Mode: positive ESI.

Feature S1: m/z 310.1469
70.066,"2.97" = C4H8N+
84.081,"2.71" = C5H10N+
86.097,"1.64"
86.990,"1.27"
100.022,"13.28" = C4H6NS+
105.001,"3.82" = C3H5O2S+
120.081,"1.92"
146.027,"60.74" = C5H8NO2S+ loss of C11H16O
147.030,"2.23"
264.141,"1.61"
310.147,"100.00" = C16H24NO3S+ (precursor)
Result: Formula C16H23NO3S ([M+H]+), rings plus double bonds: 6. No structure assigned. tR 1.8 min.

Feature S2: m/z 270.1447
57.897,"5.24"
59.087,"5.18"
70.066,"25.95" = C4H8N+
72.081,"9.81" = C4H10N+ loss of C8H10N2O4
84.081,"45.75" = C5H10N+ loss of C7H10N2O4
86.097,"9.37" = C5H12N+ loss of C7H8N2O4
87.056,"60.89" = C3H7N2O+ loss of C9H13NO3
110.071,"7.52" = C5H8N3+ loss of C7H12O4
115.050,"55.66" = C4H7N2O2+ loss of C8H13NO2
176.942,"6.96"
193.050,"7.66"
224.139,"7.30" = C11H18N3O2+ loss of CH2O2
229.158,"6.35"
252.133,"14.72"
270.145,"100.00" = C12H20N3O4+ (precursor)
Result: Ion C12H20N3O4+, likely [M+H]+ of C12H19N3O4; structure open. tR 1.7 min.

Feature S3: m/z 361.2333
56.050,"3.99"
70.061,"3.30"
70.066,"8.29" = C4H8N+
84.045,"4.82" = C4H6NO+
84.081,"82.96" = C5H10N+
86.097,"100.00" = C5H12N+
87.100,"6.02"
103.030,"4.23"
129.103,"3.95"
130.086,"61.08" = C6H12NO2+
156.077,"4.63"
171.093,"4.72"
172.134,"15.67" = C9H18NO2+ loss of C8H15NO4
199.182,"20.00" = C11H23N2O+ loss of C6H10O5
200.183,"4.94"
205.192,"3.78"
232.155,"6.21" = C11H22NO4+ loss of C6H11NO2
247.129,"5.74" = C10H19N2O5+ loss of C7H14O
263.128,"6.76"
301.210,"37.92"
361.235,"86.28" = C17H33N2O6+ (precursor)
Result: Ion C17H33N2O6+, likely [M+H]+ of C17H32N2O6; structure open. Class: Carboxylic acids and derivatives. tR 1.6 min.

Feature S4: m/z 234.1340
70.065,"16.61" = C4H8N+ loss of C6H12O5
72.081,"3.73"
84.081,"33.74" = C5H10N+ loss of C5H10O5
84.960,"7.75"
86.097,"13.37" = C5H12N+ loss of C5H8O5
88.039,"8.01" = C3H6NO2+ loss of C7H14O3
90.055,"4.12" = C3H8NO2+ loss of C7H12O3
95.049,"5.27" = C6H7O+ loss of C4H13NO4
95.060,"3.71"
99.987,"4.02"
104.071,"100.00" = C4H10NO2+ loss of C6H10O3
110.071,"4.84"
113.964,"4.35"
114.066,"30.27"
120.081,"13.26" = C8H10N+ loss of C2H10O5
130.050,"4.06" = C5H8NO3+ loss of C5H12O2
136.076,"4.21" = C8H10NO+ loss of C2H10O4
175.075,"7.06"
184.097,"8.19" = C9H14NO3+ loss of CH6O2
202.108,"7.46" = C9H16NO4+ loss of CH4O
210.952,"14.15"
216.124,"15.33" = C10H18NO4+ loss of H2O
Result: Ion C10H20NO5+, likely [M+H]+ of C10H19NO5; structure open. Class: Carboxylic acids and derivatives. tR 2.0 min.
Candidates for C10H19NO5 [M+H]+, with the chance of each: 28% Methyl pantothenate, COC(=O)CCNC(=O)C(O)C(C)(C)CO | 12% Hopantenic acid, CC(C)(CO)C(O)C(=O)NCCCC(=O)O | 60% other

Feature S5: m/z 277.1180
70.066,"23.35" = C4H8N+
84.081,"38.77" = C5H10N+ loss of C9H7NO4
86.097,"21.00" = C5H12N+ loss of C9H5NO4
114.067,"7.35"
130.087,"8.00" = C6H12NO2+ loss of C8H5NO2
136.076,"7.07" = C8H10NO+ loss of C6H7NO3
141.066,"20.89" = C6H9N2O2+ loss of C8H8O2
144.081,"24.24" = C10H10N+ loss of C4H7NO4
146.060,"10.25" = C9H8NO+ loss of C5H9NO3
168.082,"11.62" = C12H10N+ loss of C2H7NO4
184.077,"7.21"
186.092,"100.00" = C12H12NO+ loss of C2H5NO3
188.071,"21.74" = C11H10NO2+ loss of C3H7NO2
204.103,"11.43" = C12H14NO2+ loss of C2H3NO2
206.118,"22.02" = C12H16NO2+ loss of C2HNO2
213.923,"19.62"
229.098,"9.53" = C13H13N2O2+ loss of CH4O2
230.083,"21.09" = C13H12NO3+ loss of CH5NO
232.108,"10.75"
259.110,"8.86"
260.103,"17.49"
277.119,"41.16" = C14H17N2O4+ (precursor)
Result: Ion C14H17N2O4+, likely [M+H]+ of C14H16N2O4; structure open. tR 1.4 min.

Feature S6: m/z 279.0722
56.050,"2.87"
70.065,"9.55"
72.081,"9.57"
84.044,"2.03"
84.081,"8.18"
86.096,"7.43"
114.066,"9.14"
120.081,"4.56" = C8H10N+ loss of C3HN3O5
164.046,"31.49" = C7H6N3O2+ loss of C4H5NO3
178.033,"4.09"
180.040,"34.50" = C7H6N3O3+ loss of C4H5NO2
196.145,"3.81"
205.071,"6.14" = C9H9N4O2+ loss of C2H2O3
208.036,"32.81" = C8H6N3O4+ loss of C3H5NO
233.067,"100.00" = C10H9N4O3+ loss of CH2O2
234.068,"2.33"
261.062,"14.47" = C11H9N4O4+ loss of H2O
279.071,"65.23" = C11H11N4O5+ (precursor)
Result: Ion C11H11N4O5+, likely [M+H]+ of C11H10N4O5; structure open. Class: Carboxylic acids and derivatives. tR 2.0 min.
Candidates for C11H10N4O5 [M+H]+, with the chance of each: 13% CC(NC(=O)c1ccc2c(=O)[nH]c(=O)[nH]c2n1)C(=O)O (in silico) | 87% other

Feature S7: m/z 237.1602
55.935,"1.81"
56.965,"1.71"
69.071,"1.74" = C5H9+ loss of C8H12N2O2
70.066,"3.31" = C4H8N+ loss of C9H13NO2
72.081,"8.37" = C4H10N+ loss of C9H11NO2
84.081,"17.82" = C5H10N+ loss of C8H11NO2
86.097,"10.46" = C5H12N+ loss of C8H9NO2
105.070,"2.06" = C8H9+ loss of C5H12N2O2
107.049,"19.21" = C7H7O+ loss of C6H14N2O
108.045,"1.81" = C6H6NO+ loss of C7H15NO
114.067,"1.87"
120.081,"3.62" = C8H10N+ loss of C5H11NO2
121.065,"7.88" = C8H9O+ loss of C5H12N2O
129.102,"2.23" = C6H13N2O+ loss of C7H8O
130.086,"2.79" = C6H12NO2+ loss of C7H9N
135.080,"2.30" = C9H11O+ loss of C4H10N2O
137.047,"1.67"
149.060,"1.65" = C9H9O2+ loss of C4H12N2
213.924,"5.64"
227.022,"1.60"
231.935,"2.04"
237.161,"100.00" = C13H21N2O2+ (precursor)
Result: Ion formula C13H21N2O2+; adduct and structure open. tR 2.0 min.

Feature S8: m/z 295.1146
70.065,"7.86" = C4H8N+
72.081,"7.95" = C4H10N+
74.060,"6.45" = C3H8NO+
84.044,"2.24"
84.081,"20.26" = C5H10N+
86.097,"36.99" = C5H12N+
110.071,"2.07"
114.066,"2.06"
116.071,"11.02" = C5H10NO2+ loss of C6H5N5O2
120.081,"2.67"
129.102,"3.02"
130.087,"11.03" = C6H12NO2+ loss of C5H3N5O2
134.081,"30.66" = C5H12NO3+ loss of C6H3N5O
136.062,"100.00" = C5H6N5+ loss of C6H9NO4
136.076,"14.28" = C8H10NO+ loss of C3H5N5O3
136.087,"11.41" = C7H10N3+ loss of C4H5N3O4
162.041,"56.54" = C6H4N5O+ loss of C5H11NO3
295.117,"7.56" = C11H15N6O4+ (precursor)
Result: Ion C11H15N6O4+, likely [M+H]+ of C11H14N6O4; structure open. tR 1.9 min.
Candidates for C11H14N6O4 [M+H]+, with the chance of each: 21% COC(=O)C(NC(=O)Nc1ncnc2nc[nH]c12)C(C)O (in silico) | 79% other

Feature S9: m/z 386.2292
70.065,"9.08"
72.081,"2.16"
83.061,"1.83" = C4H7N2+
84.045,"1.86"
84.081,"5.73"
86.097,"6.93"
95.061,"6.12" = C5H7N2+
97.065,"1.29"
110.071,"42.19" = C5H8N3+
112.087,"7.62" = C5H10N3+
114.066,"2.11"
116.071,"2.66"
129.102,"1.36"
130.086,"1.31"
156.077,"17.61" = C6H10N3O2+
159.989,"1.24"
229.155,"2.69"
294.189,"1.25"
340.224,"25.42" = C17H30N3O4+ loss of CH2O2
342.238,"1.48" = C17H32N3O4+ loss of CO2
368.117,"1.17"
386.229,"100.00" = C18H32N3O6+ (precursor)
Result: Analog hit: a known compound | CCCCCC(C)NC(Cc1cnc[nH]1)C(=O)O | [M+H]+ | delta +132.0423 | +C5H8O4. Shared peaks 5, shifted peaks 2. Formula C18H31N3O6, [M+H]+. The link is tentative. tR 1.5 min.

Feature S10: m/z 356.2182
56.050,"2.07" = C3H6N+
70.066,"16.27" = C4H8N+
72.081,"12.28" = C4H10N+
84.081,"18.46" = C5H10N+
86.097,"9.07" = C5H12N+
95.060,"4.61" = C5H7N2+
110.071,"50.44" = C5H8N3+
112.087,"2.39" = C5H10N3+
116.071,"7.67" = C5H10NO2+
129.103,"2.27" = C6H13N2O+
130.087,"2.38" = C6H12NO2+
156.077,"20.89" = C6H10N3O2+
178.073,"3.47"
198.086,"2.57"
213.123,"2.11" = C10H17N2O3+ loss of C7H13NO2
250.096,"2.76"
310.213,"20.18" = C16H28N3O3+ loss of CH2O2
356.219,"100.00" = C17H30N3O5+ (precursor)
Result: Ion C17H30N3O5+, likely [M+H]+ of C17H29N3O5; structure open. Class: Carboxylic acids and derivatives. tR 1.9 min.

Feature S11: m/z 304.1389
69.070,"20.50" = C5H9+
70.066,"66.85" = C4H8N+
72.081,"39.99" = C4H10N+
84.081,"100.00" = C5H10N+
86.097,"82.03" = C5H12N+
95.049,"10.74" = C6H7O+
97.029,"25.88" = C5H5O2+
114.091,"53.17" = C6H12NO+ loss of C7H10O6
129.102,"18.85"
130.087,"28.15" = C6H12NO2+ loss of C7H10O5
132.102,"11.99" = C6H14NO2+ loss of C7H8O5
142.086,"11.38" = C7H12NO2+ loss of C6H10O5
160.097,"24.37" = C7H14NO3+ loss of C6H8O4
177.054,"21.80" = C10H9O3+ loss of C3H13NO4
194.118,"59.47" = C11H16NO2+ loss of C2H6O5
195.092,"31.32"
212.129,"37.04" = C11H18NO3+ loss of C2H4O4
230.140,"10.71" = C11H20NO4+ loss of C2H2O3
258.134,"80.81" = C12H20NO5+ loss of CH2O2
259.181,"10.88"
268.118,"11.19" = C13H18NO5+ loss of 2 H2O
285.123,"60.50"
Result: The ion is best explained as C13H22NO7+. tR 2.1 min.

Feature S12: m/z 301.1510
70.065,"28.08" = C4H8N+
72.081,"11.99" = C4H10N+
84.045,"6.30" = C4H6NO+
84.081,"21.09" = C5H10N+
86.097,"31.45" = C5H12N+
98.060,"6.55" = C5H8NO+
98.097,"5.48" = C6H12N+
114.066,"100.00" = C4H8N3O+ loss of C8H13NO4
116.071,"13.16"
121.065,"5.80" = C8H9O+ loss of C4H12N4O4
128.936,"3.02"
130.050,"3.11"
130.065,"3.22"
130.086,"3.50"
136.048,"4.16"
144.081,"3.41"
152.046,"32.18" = C6H6N3O2+ loss of C6H15NO3
158.118,"4.30" = C8H16NO2+ loss of C4H5N3O3
181.098,"3.12"
227.104,"3.35"
283.140,"15.06" = C12H19N4O4+ loss of H2O
301.150,"6.21" = C12H21N4O5+ (precursor)
Result: Ion C12H21N4O5+, likely [M+H]+ of C12H20N4O5; structure open. Class: Carboxylic acids and derivatives. tR 1.5 min.
